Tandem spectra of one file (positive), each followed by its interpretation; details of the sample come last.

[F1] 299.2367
85.0648	9	C5H9O+
99.0802	4	C6H11O+
109.1011	4	C8H13+
111.0804	4	C7H11O+
135.1167	4	C10H15+
145.1010	4	C11H13+
147.1168	6	C11H15+
149.1324	5	C11H17+
159.1170	6	C12H15+
161.1324	6	C12H17+
171.1168	4	C13H15+
185.1320	4	C14H17+
189.1275	7	C13H17O+
199.1478	5	C15H19+
203.1431	4	C14H19O+ (loss of C7H12)
211.1480	4	C16H19+ (loss of C5H12O)
217.1584	4	C15H21O+ (loss of C6H10)
241.1945	5	C18H25+ (loss of C3H6O)
255.2110	13	C19H27+ (loss of C2H4O)
257.2260	7	C19H29+ (loss of C2H2O)
281.2262	47	C21H29+ (loss of H2O)
299.2367	100	C21H31O+ precursor
Which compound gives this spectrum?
Composition C21H31O+; not identified further. Class: Steroids and steroid derivatives. (p = 1.00). RT 13.0 min.

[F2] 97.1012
53.0391	3
55.0182	3
55.0546	100	C4H7+ (loss of C3H6)
55.9348	8
56.0498	5
56.9651	5
69.0337	8
69.0700	10	C5H9+ (loss of C2H4)
79.0543	5
97.1012	4	C7H13+ precursor
What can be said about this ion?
Composition C7H13+; not identified further. (p = 0.99). RT 12.1 min.

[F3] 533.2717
73.0283	3
89.0596	5	C4H9O2+
102.0675	2
126.0101	2
181.0111	6	C6H6NaO5+
199.0213	100	C6H8NaO6+
224.2036	3
287.0319	2
357.2397	18	C21H34NaO3+
375.2499	6	C21H36NaO4+
446.3433	2
533.2723	16	C27H42NaO9+ precursor
Identity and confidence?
Likely formula C27H42O9 ([M+Na]+, ion C27H42NaO9+). Class: Steroids and steroid derivatives. (p = 0.98). RT 12.2 min.

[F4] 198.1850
69.0701	14	C5H9+
81.0699	12	C6H9+
83.0854	39	C6H11+
84.0448	7	C4H6NO+
86.0599	7	C4H8NO+
91.0545	7	C7H7+
95.0854	7	C7H11+
97.0649	8	C6H9O+
97.1012	20	C7H13+
100.0754	12	C5H10NO+ (loss of C7H14)
107.0854	13	C8H11+ (loss of C4H13NO)
111.0806	13	C7H11O+ (loss of C5H13N)
114.0913	10	C6H12NO+ (loss of C6H12)
115.9641	18
121.1010	9	C9H13+ (loss of C3H11NO)
125.0963	9	C8H13O+ (loss of C4H11N)
128.1071	6	C7H14NO+ (loss of C5H10)
163.1479	46	C12H19+ (loss of H2O + NH3)
169.0603	7
169.9597	33
181.1592	26	C12H21O+ (loss of NH3)
198.1850	100	C12H24NO+ precursor
What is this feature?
Composition C12H24NO+; not identified further. Class: Fatty Acyls. (p = 1.00). RT 12.6 min.

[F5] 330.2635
55.0547	2
69.0699	5	C5H9+
81.0699	3
83.0854	4	C6H11+
95.0854	3
97.1011	3
109.1014	4
114.1278	7	C7H16N+
135.1171	3
147.1165	4
154.1226	5	C9H16NO+
172.1330	8	C9H18NO2+
184.0736	4
217.1951	4
252.2317	18	C16H30NO+ (loss of C2H6O3)
270.2426	100	C16H32NO2+ (loss of C2H4O2)
291.1772	2
294.1665	5
300.9236	2
330.2636	21	C18H36NO4+ precursor
Which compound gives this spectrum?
Likely formula C18H35NO4 ([M+H]+, ion C18H36NO4+). (p = 0.98). RT 12.9 min.

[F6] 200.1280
55.0545	13	C4H7+
67.0544	7	C5H7+
74.0964	16	C4H12N+
75.0749	5
75.0998	10
76.0393	92	C2H6NO2+
83.0854	25	C6H11+
97.1011	71	C7H13+
117.9591	8
118.0652	6	C8H8N+ (loss of C2H10O3)
121.1276	7
125.0963	52	C8H13O+ (loss of C2H5NO2)
154.1225	8	C9H16NO+ (loss of CH2O2)
200.1281	100	C10H18NO3+ precursor
What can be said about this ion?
Composition C10H18NO3+; not identified further. Class: Carboxylic acids and derivatives. (p = 1.00). RT 12.0 min.

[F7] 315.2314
85.0648	6	C5H9O+
95.0853	5	C7H11+
107.0855	5	C8H11+
109.1011	4	C8H13+
111.0803	7	C7H11O+
121.1011	4	C9H13+
131.0854	3	C10H11+
145.1012	4	C11H13+
147.1169	10	C11H15+
159.1164	5	C12H15+
161.1323	6	C12H17+
173.1329	8	C13H17+
209.1323	3
215.1429	6	C15H19O+
239.1791	5	C18H23+ (loss of C3H8O2)
253.1947	4	C19H25+ (loss of C2H6O2)
255.2105	40	C19H27+ (loss of C2H4O2)
271.2047	3	C19H27O+ (loss of C2H4O)
273.2207	9	C19H29O+ (loss of C2H2O)
279.2105	11	C21H27+ (loss of 2 H2O)
297.2211	75	C21H29O+ (loss of H2O)
315.2315	100	C21H31O2+ precursor
Best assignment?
Composition C21H31O2+; not identified further. Class: Steroids and steroid derivatives. (p = 1.00). RT 13.0 min.
Structure candidates, most likely first: CC(=O)C1CCC2(O)C3CCC4=CC(O)CCC4(C)C3CCC12C as [M+H-H2O]+ (0.04); 16-Dehydropregnenolone, CC(=O)C1=CCC2C3CC=C4CC(O)CCC4(C)C3CCC12C as [M+H]+ (0.04); 7alpha-hydroxypregnenolone, CC(=O)C1CCC2C3C(O)C=C4CC(O)CCC4(C)C3CCC12C as [M+H-H2O]+ (0.03); CC(=O)C1CCC2C3CC(O)C4CC(O)CCC4(C)C3=CCC12C as [M+H-H2O]+ (0.03); other (0.86)

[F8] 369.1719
69.0699	4
81.0700	6	C6H9+
95.0854	8	C7H11+
97.0647	45	C6H9O+
109.0649	18	C7H9O+
109.1014	7
119.0853	4
121.1010	5	C9H13+
123.0803	6	C8H11O+
135.1169	7	C10H15+
145.1010	7	C11H13+
147.1169	15	C11H15+
149.1323	8	C11H17+
161.1323	9	C12H17+
171.1168	7	C13H15+
173.1328	4	C13H17+
175.1483	11	C13H19+
189.1636	5	C14H21+
253.1947	34
271.2053	100	C19H27O+ (piece *C1CCC2C3CCC4=CC(=O)CCC4(C)C3CCC12C)
289.2151	4	C19H29O2+ (piece *OC1CCC2C3CCC4=CC(=O)CCC4(C)C3CCC12C)
369.1728	95	C19H29O5S+ precursor
Annotation?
[M+H]+ of testosterone sulfate (C19H28O5S); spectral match. CC12CCC(=O)C=C1CCC1C2CCC2(C)C(OS(=O)(=O)O)CCC12 Regioisomers cannot be ruled out by MS2. Class: Lipids and lipid-like molecules / Steroids and steroid derivatives. RT 12.8 min.

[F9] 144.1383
57.0702	5	C4H9+ (loss of C4H9NO)
60.0447	39	C2H6NO+ (loss of C6H12)
70.0652	4	C4H8N+ (loss of C4H10O)
84.9595	10
85.0284	7
85.1010	4	C6H13+ (loss of C2H5NO)
98.0600	14
98.0963	8	C6H12N+ (loss of C2H6O)
120.9649	9
121.9663	4
126.0553	3
144.1383	100	C8H18NO+ precursor
Identity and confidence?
Likely formula C8H17NO ([M+H]+, ion C8H18NO+). (p = 0.94). RT 12.4 min.
Structure candidates for C8H17NO [M+H]+, most likely first: N-hexylacetamide, CCCCCCNC(C)=O (0.10); other (0.90)

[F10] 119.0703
55.0546	35	C4H7+ (loss of CH2O2 + H2O)
73.0648	100	C4H9O+ (loss of CH2O2)
91.0542	88
92.0496	6
117.0699	6
What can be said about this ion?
Likely formula C5H10O3 ([M+H]+, ion C5H11O3+). (p = 0.98). RT 11.7 min.
Structure candidates for C5H10O3 [M+H]+, most likely first: 2-Hydroxy-3-methylbutyric acid, CC(C)C(O)C(=O)O (0.36); CCCC(O)C(=O)O (0.15); 2-hydroxy-2-methylbutyric acid, CCC(C)(O)C(=O)O (0.08); 3-hydroxy-2,2-dimethylpropanoic acid, CC(C)(CO)C(=O)O (0.04); other (0.37)

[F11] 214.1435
70.0652	43	C4H8N+
71.0856	11	C5H11+
99.0804	14	C6H11O+
115.9902	4
116.0705	100	C5H10NO2+ (loss of C6H10O)
141.0005	23
158.0271	17
168.1377	13	C10H18NO+ (loss of CH2O2)
214.1436	22	C11H20NO3+ precursor
What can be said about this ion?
Likely formula C11H19NO3 ([M+H]+, ion C11H20NO3+). Class: Carboxylic acids and derivatives. (p = 0.94). RT 12.3 min.

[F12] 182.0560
54.0238	2
68.0132	9	C3H2NO+
69.0448	6	C3H5N2+
97.0397	4	C4H5N2O+ (loss of C3H3NO2)
108.0448	2	C6H6NO+ (loss of CH2N2O2)
125.0344	32	C5H5N2O2+ (loss of C2H3NO)
136.1122	2
139.9824	3
152.0453	26	C6H6N3O2+ (loss of CH2O)
152.8161	2
154.0608	24	C6H8N3O2+ (loss of CO)
154.0857	3
156.9025	2
164.1059	2
182.0562	100	C7H8N3O3+ precursor
What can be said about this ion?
Likely formula C7H7N3O3 ([M+H]+, ion C7H8N3O3+). (p = 0.74). RT 12.0 min.
Structure candidates for C7H7N3O3 [M+H]+, most likely first: 5,7-dimethyl-[1,2]oxazolo[3,4-d]pyrimidine-4,6-dione, Cn1c(=O)c2conc2n(C)c1=O (0.09); Cn1c(=O)[nH]c2c(c1=O)C(=O)CN2 (0.04); other (0.87)

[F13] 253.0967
180.0805	72	C13H10N+ (loss of C2H3NO2)
182.0968	10	C13H12N+ (loss of C2HNO2)
208.0751	10	C14H10NO+ (loss of CH3NO)
210.0911	100	C14H12NO+ (loss of HNCO)
210.1115	4
236.0699	4	C15H10NO2+ (loss of NH3)
253.0984	31	C15H13N2O2+ precursor
Identity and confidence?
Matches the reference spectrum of Carbamazepine-10,11-epoxide. Formula C15H12N2O2, ion [M+H]+, structure NC(=O)N1c2ccccc2C2OC2c2ccccc21. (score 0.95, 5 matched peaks). RT 11.8 min.

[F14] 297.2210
81.0698	3	C6H9+
83.0856	4	C6H11+
85.0648	16	C5H9O+
131.0857	4	C10H11+
145.1010	5	C11H13+
155.0854	3	C12H11+
157.1014	8	C12H13+
159.1168	8	C12H15+
171.1168	5	C13H15+
173.1325	3	C13H17+
185.1326	5	C14H17+
189.1273	3	C13H17O+
197.1322	6	C15H17+
209.1325	3	C16H17+ (loss of C5H12O)
211.1484	3	C16H19+ (loss of C5H10O)
215.1430	6	C15H19O+ (loss of C6H10)
223.1480	11	C17H19+ (loss of C4H10O)
237.1634	3	C18H21+ (loss of C3H8O)
239.1794	5	C18H23+ (loss of C3H6O)
253.1948	5	C19H25+ (loss of C2H4O)
279.2104	32	C21H27+ (loss of H2O)
297.2210	100	C21H29O+ precursor
What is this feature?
Composition C21H29O+; not identified further. Class: Steroids and steroid derivatives. (p = 1.00). RT 12.4 min.
Structure candidates, most likely first: 7-Dehydropregnenolone, CC(=O)C1CCC2C3=CC=C4CC(O)CCC4(C)C3CCC12C as [M+H-H2O]+ (0.22); CC(=O)C1CCC2C3=CC=C4C=CCCC4(C)C3CCC12C as [M+H]+ (0.20); other (0.58)

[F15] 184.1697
57.0701	11	C4H9+
60.0811	13	C3H10N+
69.0700	33	C5H9+
71.0491	11	C4H7O+
83.0854	31	C6H11+
86.0963	66	C5H12N+ (loss of C6H10O)
95.0859	11	C7H11+ (loss of C4H11NO)
97.0651	15	C6H9O+ (loss of C5H13N)
100.0757	17	C5H10NO+ (loss of C6H12)
103.0866	7
107.0857	15	C8H11+ (loss of C3H11NO)
111.0803	9	C7H11O+ (loss of C4H11N)
113.1078	10
114.0914	13	C6H12NO+ (loss of C5H10)
124.9997	37
125.1323	10	C9H17+ (loss of C2H5NO)
149.1325	71	C11H17+ (loss of H2O + NH3)
155.8519	10
158.9312	8
167.1429	49	C11H19O+ (loss of NH3)
184.1692	100	C11H22NO+ precursor
Best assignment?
Composition C11H22NO+; not identified further. (p = 0.98). RT 12.3 min.

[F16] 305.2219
100.0758	2
140.1434	100	C9H18N+
184.1333	11	C10H18NO2+
305.2220	83	C18H29N2O2+ precursor
What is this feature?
Likely formula C18H28N2O2 ([M+H]+, ion C18H29N2O2+). Class: Carboxylic acids and derivatives. (p = 0.94). RT 12.6 min.
Structure candidates for C18H28N2O2 [M+H]+, most likely first: CCCCN1CCCCC1C(=O)Nc1c(C)cc(O)cc1C (0.22); CCCC[N+]1([O-])CCCCC1C(=O)Nc1c(C)cccc1C (0.03); other (0.75)

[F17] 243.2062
54.9950	4
112.1015	4
171.0260	11
180.1740	11	C12H22N+ (loss of CH5NO2)
198.1851	5	C12H24NO+ (loss of CH3NO)
199.1095	5
217.8692	6
226.1798	100	C13H24NO2+ (loss of NH3)
243.2077	16	C13H27N2O2+ precursor
Annotation?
Composition C13H27N2O2+; not identified further. (p = 0.94). RT 11.8 min.
Structure candidates for C13H26N2O2 [M+H]+, most likely first: CCC=CCCCNC(CCCCN)C(=O)O (0.11); other (0.89)

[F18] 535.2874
163.0001	3
199.0213	18	C6H8NaO6+
217.0317	6	C6H10NaO7+
257.2261	3
341.2450	7	C21H34NaO2+
359.2552	100	C21H36NaO3+
535.2876	69	C27H44NaO9+ precursor
What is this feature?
Likely formula C27H44O9 ([M+Na]+, ion C27H44NaO9+). Class: Steroids and steroid derivatives. (p = 0.94). RT 12.6 min.
Structure candidates for C27H44O9 [M+Na]+, most likely first: Pregnanetriol 3a-O-b-glucuronide, CC(O)C1(O)CCC2C3CCC4CC(OC5OC(C(=O)O)C(O)C(O)C5O)CCC4(C)C3CCC21C (0.09); CC(O)C1CCC2C3CC(O)C4CC(OC5OC(C(=O)O)C(O)C(O)C5O)CCC4(C)C3CCC12C (0.04); other (0.87)

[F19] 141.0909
55.0546	8	C4H7+ (loss of C4H6O2)
57.0340	7	C3H5O+ (loss of C5H8O)
57.0701	58	C4H9+ (loss of C4H4O2)
67.0545	13	C5H7+ (loss of C3H6O2)
70.0654	10
72.0809	5
79.0544	6	C6H7+ (loss of C2H6O2)
81.0335	6	C5H5O+ (loss of C3H8O)
81.0699	56	C6H9+ (loss of C2H4O2)
85.0284	39	C4H5O2+ (loss of C4H8)
85.0647	48	C5H9O+ (loss of C3H4O)
95.0492	5	C6H7O+ (loss of C2H6O)
95.0603	6
95.0854	100	C7H11+ (loss of CH2O2)
99.0805	7	C6H11O+ (loss of C2H2O)
100.0242	29
113.0962	21	C7H13O+ (loss of CO)
116.9722	5
117.9759	5
118.0351	13
123.0806	13	C8H11O+ (loss of H2O)
141.0908	28	C8H13O2+ precursor
What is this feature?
Composition C8H13O2+; not identified further. (p = 1.00). RT 11.9 min.

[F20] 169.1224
57.9963	6
62.9945	5
67.0544	6	C5H7+
71.0491	12	C4H7O+ (loss of C6H10O)
71.0856	17	C5H11+ (loss of C5H6O2)
81.0698	8	C6H9+ (loss of C4H8O2)
97.9647	7
99.0804	31	C6H11O+ (loss of C4H6O)
105.0702	7	C8H9+ (loss of C2H8O2)
123.1166	13	C9H15+ (loss of CH2O2)
141.1275	100	C9H17O+ (loss of CO)
151.1108	8	C10H15O+ (loss of H2O)
169.1217	11	C10H17O2+ precursor
What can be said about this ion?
Composition C10H17O2+; not identified further. (p = 1.00). RT 12.9 min.

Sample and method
Organism or sample type: Homo sapiens
Preparation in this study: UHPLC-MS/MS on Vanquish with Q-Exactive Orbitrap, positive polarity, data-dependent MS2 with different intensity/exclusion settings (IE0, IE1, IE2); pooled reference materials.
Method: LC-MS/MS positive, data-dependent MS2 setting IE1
Material: cord serum
Project: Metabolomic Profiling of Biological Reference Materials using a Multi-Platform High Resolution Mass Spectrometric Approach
